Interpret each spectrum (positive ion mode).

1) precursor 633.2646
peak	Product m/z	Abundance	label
1	177.0542	999
2	207.0647	930	C11H11O4+
3	265.1539	452	C14H21N2O3+
4	97.0287	166	C5H5O2+
5	107.0492	158	C7H7O+
6	211.0598	131	C10H11O5+
7	248.1276	121	C14H18NO3+
8	633.2585	96	C31H41N2O12+ precursor
9	181.0486	72	C9H9O4+
10	277.0707	68	C14H13O6+
11	278.0731	62
12	223.0961	62	C12H15O4+
13	145.0284	52	C9H5O2+
14	198.0841	52
15	351.1075	51	C17H19O8+
16	175.0390	48	C10H7O3+
17	212.0630	45
18	89.1075	45	C4H13N2+
Result: C31H41N2O12+; most likely C31H40N2O12 as [M+H]+. No structure assigned. tR 249 s.

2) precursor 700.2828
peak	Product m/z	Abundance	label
1	341.1376	999	C20H21O5+
2	359.1477	800	C20H23O6+
3	137.0594	679	C8H9O2+
4	223.0959	298	C12H15O4+
5	323.1269	220	C20H19O4+
6	316.1538	200	C18H22NO4+
7	192.1016	196	C11H14NO2+
8	291.1015	111	C19H15O3+
9	163.0748	94	C10H11O2+
10	311.1279	58	C19H19O4+
11	121.0284	50	C7H5O2+
12	305.1178	50	C20H17O3+
13	207.0648	42	C11H11O4+
14	97.0287	35
15	85.0287	35
16	177.0542	34
17	235.0972	32
18	107.0491	31
Result: Composition C32H46NO16+; not identified further. tR 249 s.

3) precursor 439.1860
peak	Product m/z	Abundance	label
1	439.1859	999	C24H27N2O6+ precursor
2	422.1590	763	C24H24NO6+ loss of NH3
3	201.0542	382	C12H9O3+
4	323.0910	344	C19H15O5+ loss of C5H12N2O
5	256.0598	222	C14H10NO4+ loss of C10H17NO2
6	72.0813	210	C4H10N+
7	298.1065	195	C17H16NO4+ loss of C7H11NO2
8	315.1332	63	C17H19N2O4+ loss of C7H8O2
9	177.0545	61
10	394.1644	60	C23H24NO5+ loss of CH3NO
11	297.1116	55	C18H17O4+ loss of C6H10N2O2
12	291.0656	39	C18H11O4+ loss of C6H16N2O2
13	319.2003	26
14	98.0602	22
15	265.0866	20
16	352.1133	19
17	107.0492	14
18	169.0972	14
Result: Tentative composition C24H27N2O6+. tR 250 s.

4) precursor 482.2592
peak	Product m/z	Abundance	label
1	135.1166	999	C10H15+
2	115.0391	309	C5H7O3+
3	133.0494	284	C5H9O4+
4	85.0288	109	C4H5O2+
5	93.0705	104	C7H9+
6	97.0286	103	C5H5O2+
7	87.0445	88	C4H7O2+
8	107.0857	87	C8H11+
9	107.0493	76
10	145.0493	75	C6H9O4+
11	127.0389	46	C6H7O3+
12	69.0341	41	C4H5O+
13	267.1581	39
14	150.0755	35	C5H12NO4+
15	153.1266	31	C10H17O+
16	295.1018	30	C11H19O9+ loss of C10H21NO2
17	137.0599	25
18	137.1324	25	C10H17+
Result: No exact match. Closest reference: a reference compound, CC(O)C=CC1C(C)CC(OC2OC(COC3OCC(O)(CO)C3O)C(O)C(O)C2O)CC1(C)C ([M+NH4]+ 524.3065), shifted by -42.0470 (-C3H6). 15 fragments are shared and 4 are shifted. So [M+NH4]+ of C21H36O11. The formula is firmer than the structure. tR 250 s.

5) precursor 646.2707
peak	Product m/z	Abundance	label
1	223.0961	999	C12H15O4+
2	367.1386	140	C18H23O8+
3	385.1491	124	C18H25O9+
4	121.0285	114	C7H5O2+
5	205.0857	71	C12H13O3+
6	167.0702	64	C9H11O3+
7	177.0545	29
8	107.0493	15
9	209.0811	15
10	161.0959	13
11	193.0868	11
Result: C29H44NO15+; most likely C29H40O15 as [M+NH4]+. No structure assigned. tR 250 s.

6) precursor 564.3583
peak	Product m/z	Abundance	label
1	89.0600	999	C4H9O2+ (*CCOCCO)
2	133.0858	792	C6H13O3+ (*CCOCCOCCO)
3	177.1118	254	C8H17O4+ (*CCOCCOCCOCCO)
4	87.0444	102	C4H7O2+
5	547.3318	86	C24H51O13+ loss of NH3
6	221.1380	47	C10H21O5+ (*CCOCCOCCOCCOCCO)
7	131.0701	41	C6H11O3+
8	175.0960	31	C8H15O4+
9	107.0703	21
10	283.1741	19
11	564.3561	18	C24H54NO13+ precursor
12	73.0653	16	C4H9O+
13	327.2017	14
14	117.0910	13	C6H13O2+
15	503.3052	10	C22H47O12+ (*OCCOCCOCCOCCOCCOCCOCCOCCOCCOCCOCCO)
Result: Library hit: dodecaethylene glycol; C24H50O13; [M+NH4]+; OCCOCCOCCOCCOCCOCCOCCOCCOCCOCCOCCOCCO. tR 253 s.

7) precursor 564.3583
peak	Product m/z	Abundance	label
1	89.0600	999	C4H9O2+ (*CCOCCO)
2	133.0857	735	C6H13O3+ (*CCOCCOCCO)
3	177.1119	252	C8H17O4+ (*CCOCCOCCOCCO)
4	547.3282	83
5	87.0444	81	C4H7O2+
6	131.0703	35	C6H11O3+
7	221.1382	33	C10H21O5+ (*CCOCCOCCOCCOCCO)
8	107.0702	29
9	167.0700	29
10	58.0659	20
11	177.0545	15
12	175.0970	15	C8H15O4+
13	73.0652	14	C4H9O+
14	180.0656	12
Result: C24H50O13, seen as [M+NH4]+. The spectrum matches dodecaethylene glycol, OCCOCCOCCOCCOCCOCCOCCOCCOCCOCCOCCOCCO (MSI level 2). tR 254 s.

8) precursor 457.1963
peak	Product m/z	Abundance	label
1	439.1854	999	C24H27N2O6+ loss of H2O
2	422.1587	807	C24H24NO6+ loss of H2O + NH3
3	457.1952	465	C24H29N2O7+ precursor
4	259.0960	400	C15H15O4+ loss of C9H14N2O3
5	323.0907	384	C19H15O5+ loss of C5H14N2O2
6	72.0813	259	C4H10N+
7	288.1224	257	C16H18NO4+ loss of C8H11NO3
8	201.0542	241	C12H9O3+
9	246.0755	206	C13H12NO4+
10	333.1436	181	C17H21N2O5+ loss of C7H8O2
11	316.1173	160	C17H18NO5+ loss of C7H11NO2
12	256.0598	151	C14H10NO4+
13	305.1486	129	C16H21N2O4+ loss of C8H8O3
14	298.1069	127	C17H16NO4+ loss of C7H13NO3
15	394.1660	69
16	218.0812	64	C12H12NO3+
17	421.1743	64	C24H25N2O5+ loss of 2 H2O
18	297.1125	55	C18H17O4+ loss of C6H12N2O3
Result: C24H29N2O7+; most likely C24H28N2O7 as [M+H]+. No structure assigned. tR 256 s.

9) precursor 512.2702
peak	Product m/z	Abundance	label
1	153.1271	999	C10H17O+
2	145.0493	229	C6H9O4+
3	85.0288	214	C4H5O2+
4	135.1167	105	C10H15+
5	127.0389	96	C6H7O3+
6	163.0598	84	C6H11O5+
7	97.0287	45	C5H5O2+
8	71.0497	30
9	93.0702	28
10	81.0703	27
11	107.0856	20
12	325.1124	18
13	91.0393	14
14	109.0284	13
Result: C22H42NO12+; most likely C22H38O12 as [M+NH4]+. No structure assigned. tR 256 s.

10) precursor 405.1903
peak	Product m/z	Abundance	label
1	167.0700	999	C9H11O3+
2	193.0856	275	C11H13O3+
3	163.0750	224	C10H11O2+
4	161.0595	78	C10H9O2+
5	181.0855	68	C10H13O3+
6	355.1528	50	C21H23O5+ loss of CH6O2
7	151.0751	42	C9H11O2+
8	179.0699	39
9	131.0490	34
10	323.1268	33
11	107.0494	31
12	233.1165	28
13	219.1013	28
14	177.0910	28
15	137.0594	26
16	187.0750	24
17	291.1006	21
18	175.0750	19
Result: Composition C22H29O7+; not identified further. tR 256 s.

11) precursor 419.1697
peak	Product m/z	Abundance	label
1	401.1587	999	C22H25O7+ loss of H2O
2	219.1012	901	C13H15O3+
3	231.1011	695	C14H15O3+ loss of C8H12O5
4	183.0649	446	C9H11O4+
5	217.0855	301	C13H13O3+
6	218.0933	275	C13H14O3+•
7	369.1324	216	C21H21O6+ loss of CH6O2
8	337.1061	187	C20H17O5+ loss of C2H10O3
9	187.0748	148	C12H11O2+
10	305.0803	85	C19H13O4+ loss of C3H14O4
11	309.1117	79	C19H17O4+ loss of C3H10O4
12	167.0704	77	C9H11O3+
13	307.0955	66	C19H15O4+ loss of C3H12O4
14	123.0439	60	C7H7O2+
15	199.0749	56	C13H11O2+
16	277.0851	55
17	151.0386	54	C8H7O3+
18	216.0780	52
Result: C22H27O8+; most likely C22H26O8 as [M+H]+. No structure assigned. tR 257 s.
Chance of each structure for C22H26O8 [M+H]+: syringaresinol, COc1cc(C2OCC3C(c4cc(OC)c(O)c(OC)c4)OCC23)cc(OC)c1O (30%); COc1cc2c(c(OC)c1O)C1c3c(cc(OC)c(O)c3OC)OCC(C2)C1CO (8%); COc1cc2c(c(OC)c1O)OCC1Cc3cc(OC)c(O)c(OC)c3C2C1CO (4%); other (58%)

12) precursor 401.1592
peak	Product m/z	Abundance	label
1	231.1012	999	C14H15O3+ loss of C8H10O4
2	219.1012	950	C13H15O3+ loss of C9H10O4
3	401.1586	875	C22H25O7+ precursor
4	183.0649	688	C9H11O4+
5	217.0855	502	C13H13O3+ loss of C9H12O4
6	218.0934	473	C13H14O3+•
7	369.1328	278	C21H21O6+ loss of CH4O
8	337.1064	238	C20H17O5+ loss of C2H8O2
9	167.0700	192	C9H11O3+
10	187.0750	181	C12H11O2+
11	277.0853	115
12	305.0801	114	C19H13O4+ loss of C3H12O3
13	383.1484	112	C22H23O6+ loss of H2O
14	151.0386	109	C8H7O3+
15	123.0440	106	C7H7O2+
16	216.0779	104	C13H12O3+•
17	307.0954	87	C19H15O4+ loss of C3H10O3
18	309.1111	85	C19H17O4+ loss of C3H8O3
Result: Composition C22H25O7+; not identified further. tR 257 s.

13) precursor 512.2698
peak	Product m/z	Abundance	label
1	153.1271	999	C10H17O+
2	145.0491	223	C6H9O4+
3	85.0288	183	C4H5O2+
4	163.0597	106	C6H11O5+
5	127.0389	99	C6H7O3+
6	135.1167	96	C10H15+
7	97.0289	43	C5H5O2+
8	71.0498	36
9	93.0700	28
10	81.0703	25
11	107.0855	20
12	325.1109	18
13	109.0286	16
14	61.0289	13
15	95.0855	11
16	128.0697	11
17	395.2111	10
18	324.6860	10
Result: C22H42NO12+; most likely C22H38O12 as [M+NH4]+. No structure assigned. tR 258 s.

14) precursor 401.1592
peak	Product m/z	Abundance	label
1	401.1587	999	C22H25O7+ precursor
2	219.1011	707	C13H15O3+ loss of C9H10O4
3	231.1012	690	C14H15O3+ loss of C8H10O4
4	183.0650	419	C9H11O4+
5	369.1325	411	C21H21O6+ loss of CH4O
6	167.0701	393	C9H11O3+
7	217.0854	371	C13H13O3+ loss of C9H12O4
8	218.0932	338	C13H14O3+•
9	383.1487	299	C22H23O6+ loss of H2O
10	337.1053	199
11	351.1222	191	C21H19O5+ loss of CH6O2
12	330.1095	165	C18H18O6+•
13	307.0952	137	C19H15O4+ loss of C3H10O3
14	187.0750	121	C12H11O2+
15	305.0815	115	C19H13O4+ loss of C3H12O3
16	291.1008	98	C19H15O3+ loss of C3H10O4
17	277.0841	96
18	309.1111	94	C19H17O4+ loss of C3H8O3
Result: Composition C22H25O7+; not identified further. tR 258 s.

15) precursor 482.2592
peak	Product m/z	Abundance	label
1	153.1271	999	C10H17O+
2	133.0493	522	C5H9O4+
3	115.0390	481	C5H7O3+
4	135.1167	195	C10H15+
5	87.0444	143	C4H7O2+
6	97.0287	142	C5H5O2+
7	85.0290	110	C4H5O2+
8	107.0493	76	C7H7O+
9	145.0496	75	C6H9O4+
10	93.0701	71	C7H9+
11	71.0497	68	C4H7O+
12	315.1792	66	C16H27O6+ loss of C5H13NO5
13	285.1687	60	C15H25O5+ loss of C6H15NO6
14	165.1271	59	C11H17O+
15	107.0858	57	C8H11+
16	69.0341	52	C4H5O+
17	125.1326	50	C9H17+
18	267.1590	37
Result: C21H40NO11+; most likely C21H36O11 as [M+NH4]+. No structure assigned. tR 258 s.
Chance of each structure for C21H36O11 [M+NH4]+: C=CC1(C)CCC(C(C)(C)OC2OC(COC3OCC(O)(CO)C3O)C(O)C(O)C2O)O1 (13%); CC1(C)C2CCC(O)(COC3OC(COC4OCC(O)(CO)C4O)C(O)C(O)C3O)C1C2 (4%); CC1(C)OC2(C)CCC1CC2OC1OC(COC2OCC(O)(CO)C2O)C(O)C(O)C1O (4%); Linalool oxide D 3-[apiosyl-(1->6)-glucoside], C=CC1(C)CCC(OC2OC(COC3OCC(O)(CO)C3O)C(O)C(O)C2O)C(C)(C)O1 (4%); other (75%)

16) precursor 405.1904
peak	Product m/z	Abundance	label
1	167.0700	999	C9H11O3+
2	193.0856	288	C11H13O3+
3	163.0750	209	C10H11O2+
4	161.0594	76	C10H9O2+
5	181.0857	65	C10H13O3+
6	355.1528	58	C21H23O5+ loss of CH6O2
7	131.0491	42	C9H7O+
8	179.0696	39
9	323.1272	37
10	137.0593	35
11	151.0752	34
12	233.0803	32
13	181.0494	29
14	187.0751	28
15	177.0908	26
16	107.0494	25
17	219.1010	25
18	233.1152	23
Result: Composition C22H29O7+; not identified further. tR 259 s.

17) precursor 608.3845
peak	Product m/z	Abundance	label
1	89.0601	999	C4H9O2+
2	133.0858	780	C6H13O3+
3	177.1118	286	C8H17O4+
4	87.0444	115	C4H7O2+
5	591.3583	55
6	131.0700	50
7	221.1375	33	C10H21O5+
8	175.0962	27
9	73.0652	27	C4H9O+
10	107.0706	21
11	91.0760	15
12	283.1765	13
13	107.0489	11
14	307.2170	10
Result: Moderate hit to HO-PEG13-OH, OCCOCCOCCOCCOCCOCCOCCOCCOCCOCCOCCOCCOCCO; C26H54O14 as [M+NH4]+. The formula is firmer than the structure. tR 259 s.

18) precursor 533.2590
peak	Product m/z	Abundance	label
1	209.1533	999	C13H21O2+
2	191.1427	714	C13H19O+
3	151.1115	219	C10H15O+
4	163.1479	102	C12H19+
5	109.1013	74	C8H13+
6	173.1324	73	C13H17+
7	95.0858	71	C7H11+
8	107.0857	54	C8H11+
9	149.1324	52	C11H17+
10	125.0959	49	C8H13O+
11	121.1010	47	C9H13+
12	135.0803	45	C9H11O+
13	147.1164	39	C11H15+
14	133.1010	36	C10H13+
15	83.0496	27	C5H7O+
16	149.0960	27	C10H13O+
17	99.0806	27	C6H11O+
18	139.1116	26	C9H15O+
Result: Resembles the [M+H]+ spectrum of Eriojaposide A (CC1=CC(=O)CC(C)(C)C1C=CC(C)OC1OC(COC2OCC(O)C(O)C2O)C(O)C(O)C1O, m/z 503.2487); the precursor differs by +CH2O. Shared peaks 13, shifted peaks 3. That gives C25H40O12 ([M+H]+). Treat the relationship as a lead only. tR 259 s.

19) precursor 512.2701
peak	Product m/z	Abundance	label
1	153.1271	999	C10H17O+
2	145.0493	186	C6H9O4+
3	85.0288	168	C4H5O2+
4	127.0389	103	C6H7O3+
5	135.1167	102	C10H15+
6	163.0598	75	C6H11O5+
7	97.0289	46	C5H5O2+
8	81.0703	31
9	71.0497	28
10	93.0701	26
11	91.0392	18
12	325.1118	17
13	223.0603	16
14	107.0857	13
15	95.0859	12
Result: C22H42NO12+; most likely C22H38O12 as [M+NH4]+. No structure assigned. tR 259 s.

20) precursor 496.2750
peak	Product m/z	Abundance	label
1	85.0288	999	C4H5O2+
2	153.1272	866	C10H17O+
3	129.0544	520	C6H9O3+
4	71.0497	460	C4H7O+
5	147.0652	269	C6H11O4+
6	135.1166	226	C10H15+
7	145.0495	111	C6H9O4+
8	167.1064	111	C10H15O2+
9	299.1843	103	C16H27O5+ loss of C6H15NO6
10	315.1794	98	C16H27O6+ loss of C6H15NO5
11	107.0854	90	C8H11+
12	177.0545	89
13	280.2856	85
14	93.0704	85	C7H9+
15	481.3454	85
16	154.1301	82
17	411.2497	80
18	315.1352	71
Result: C22H42NO11+; most likely C22H38O11 as [M+NH4]+. No structure assigned. tR 260 s.

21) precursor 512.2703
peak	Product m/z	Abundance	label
1	153.1271	999	C10H17O+
2	145.0493	237	C6H9O4+
3	85.0288	214	C4H5O2+
4	127.0389	110	C6H7O3+
5	163.0598	92	C6H11O5+
6	135.1166	92	C10H15+
7	97.0287	49	C5H5O2+
8	71.0497	41	C4H7O+
9	93.0704	32
10	81.0704	24
11	325.1118	22
12	107.0855	16
13	91.0396	14
14	283.0952	11
Result: C22H42NO12+; most likely C22H38O12 as [M+NH4]+. No structure assigned. tR 261 s.

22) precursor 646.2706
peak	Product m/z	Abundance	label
1	223.0961	999	C12H15O4+
2	385.1484	192	C18H25O9+
3	367.1381	148	C18H23O8+
4	205.0854	103	C12H13O3+
5	121.0281	65	C7H5O2+
6	107.0494	50	C7H7O+
7	241.1071	18
8	161.0953	15
9	567.9231	15
10	187.0742	13
11	177.0533	13
12	514.4086	13
13	109.0284	12
14	128.8497	12
15	129.0594	12
16	65.0290	11
Result: C29H44NO15+; most likely C29H40O15 as [M+NH4]+. No structure assigned. tR 261 s.

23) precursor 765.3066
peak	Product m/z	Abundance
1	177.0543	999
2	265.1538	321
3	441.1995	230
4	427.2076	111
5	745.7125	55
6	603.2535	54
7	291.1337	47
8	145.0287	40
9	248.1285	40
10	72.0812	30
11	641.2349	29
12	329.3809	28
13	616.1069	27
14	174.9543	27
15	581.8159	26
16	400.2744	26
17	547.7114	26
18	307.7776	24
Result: Unassigned. tR 263 s.

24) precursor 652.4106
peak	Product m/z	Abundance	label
1	89.0600	999	C4H9O2+
2	133.0857	820	C6H13O3+
3	177.1118	256	C8H17O4+
4	87.0443	143	C4H7O2+
5	207.0650	116
6	131.0699	78	C6H11O3+
7	635.3784	54
8	221.1379	48	C10H21O5+
9	284.1276	37
10	177.0550	32
11	175.0962	30	C8H15O4+
12	383.0161	30
13	121.0285	30
14	632.5824	28
15	128.1676	27
16	75.9318	27
17	208.2564	26
Result: Level 3: C28H58O15 | [M+NH4]+ | HO-PEG14-OH or isomer | OCCOCCOCCOCCOCCOCCOCCOCCOCCOCCOCCOCCOCCOCCO. tR 264 s.

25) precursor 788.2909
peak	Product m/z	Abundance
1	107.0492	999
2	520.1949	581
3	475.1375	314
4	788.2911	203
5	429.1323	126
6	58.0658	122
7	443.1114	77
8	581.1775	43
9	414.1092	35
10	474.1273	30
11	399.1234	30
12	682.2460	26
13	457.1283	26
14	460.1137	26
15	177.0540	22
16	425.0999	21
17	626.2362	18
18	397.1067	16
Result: Unassigned. tR 264 s.

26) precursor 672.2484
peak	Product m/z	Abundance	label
1	207.0647	999	C11H11O4+
2	107.0492	769	C7H7O+
3	369.1179	129	C17H21O9+
4	177.0540	105
5	449.7304	37
6	487.3445	36
7	625.9757	34
Result: C30H42NO16+; most likely C30H38O16 as [M+NH4]+. No structure assigned. tR 264 s.

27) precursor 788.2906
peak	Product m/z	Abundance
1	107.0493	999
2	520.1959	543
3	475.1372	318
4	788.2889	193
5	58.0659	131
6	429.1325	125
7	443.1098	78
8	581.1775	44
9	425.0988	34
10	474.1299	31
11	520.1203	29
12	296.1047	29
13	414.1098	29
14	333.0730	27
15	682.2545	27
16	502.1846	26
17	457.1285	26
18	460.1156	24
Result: Unknown. tR 265 s.

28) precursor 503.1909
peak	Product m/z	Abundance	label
1	137.0594	999	C8H9O2+
2	311.1277	470	C19H19O4+ loss of C7H12O6
3	175.0752	458	C11H11O2+
4	323.1269	271	C20H19O4+ loss of C6H12O6
5	161.0593	230	C10H9O2+
6	279.1009	221	C18H15O3+
7	291.1002	196	C19H15O3+
8	503.1904	168	C26H31O10+ precursor
9	177.0547	150
10	187.0753	143	C12H11O2+
11	85.0289	141	C4H5O2+
12	251.1066	119	C17H15O2+
13	199.0756	106	C13H11O2+
14	207.0652	77	C11H11O4+
15	193.1157	63
16	413.8052	63
17	259.0726	61
18	369.1217	60
Result: Composition C26H31O10+; not identified further. tR 266 s.

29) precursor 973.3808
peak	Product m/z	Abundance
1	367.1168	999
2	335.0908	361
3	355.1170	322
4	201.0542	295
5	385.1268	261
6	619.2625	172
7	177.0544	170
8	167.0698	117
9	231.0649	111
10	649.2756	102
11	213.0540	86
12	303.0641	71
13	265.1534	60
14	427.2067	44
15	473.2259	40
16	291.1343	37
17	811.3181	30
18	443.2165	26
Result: No annotation. tR 268 s.

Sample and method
Sample origin: Nandina domestica
MS platform: Orbitrap Fusion
Run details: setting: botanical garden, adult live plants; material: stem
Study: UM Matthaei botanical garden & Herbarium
